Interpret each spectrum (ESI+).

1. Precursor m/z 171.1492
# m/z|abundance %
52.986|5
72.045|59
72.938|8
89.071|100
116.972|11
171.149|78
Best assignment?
Likely formula C9H18N2O ([M+H]+, ion C9H19N2O+). Elutes at 9.3 min.
Peaks:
  72.045 = C3H6NO+ (loss of C6H13N)
  89.071 = C3H9N2O+ (loss of C6H10)
  171.149 = C9H19N2O+ precursor
Ranked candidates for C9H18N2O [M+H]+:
  3-Cyclohexyl-1,1-dimethylurea, CN(C)C(=O)NC1CCCCC1 (0.35)
  3-(1-cyclobutylethyl)-1,1-dimethylurea, CC(NC(=O)N(C)C)C1CCC1 (0.05)
  other (0.60)

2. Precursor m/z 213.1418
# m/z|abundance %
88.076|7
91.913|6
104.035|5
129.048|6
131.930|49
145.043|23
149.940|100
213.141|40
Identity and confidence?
Not annotated. Elutes at 8.9 min.

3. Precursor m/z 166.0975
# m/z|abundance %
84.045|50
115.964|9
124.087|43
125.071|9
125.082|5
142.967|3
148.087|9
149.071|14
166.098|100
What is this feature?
Composition C8H12N3O+; not identified further. Elutes at 11.7 min.
Peaks:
  84.045 = C4H6NO+ (loss of C4H6N2)
  124.087 = C6H10N3+ (loss of C2H2O)
  125.071 = C6H9N2O+ (loss of C2H3N)
  148.087 = C8H10N3+ (loss of H2O)
  149.071 = C8H9N2O+ (loss of NH3)
  166.098 = C8H12N3O+ precursor

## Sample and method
Organism or sample type: Mus musculus
Mass spectrometer: Q Exactive
Study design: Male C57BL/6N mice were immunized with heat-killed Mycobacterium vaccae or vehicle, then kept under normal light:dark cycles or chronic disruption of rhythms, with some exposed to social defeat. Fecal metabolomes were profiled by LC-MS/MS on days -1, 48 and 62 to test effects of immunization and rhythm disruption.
Setting: chronic disruption of rhythms
Social defeat: SHC
Material: feces
Treatment: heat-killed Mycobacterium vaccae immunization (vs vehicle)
Latitude and longitude as deposited: 40.10 N, 107.25 W
Time: day -1
Strain: C57BL/6N
Method: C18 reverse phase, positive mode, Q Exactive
Dataset: ONR Primary - Stool
Tags: GNPS, stool, sleep, metabolomics
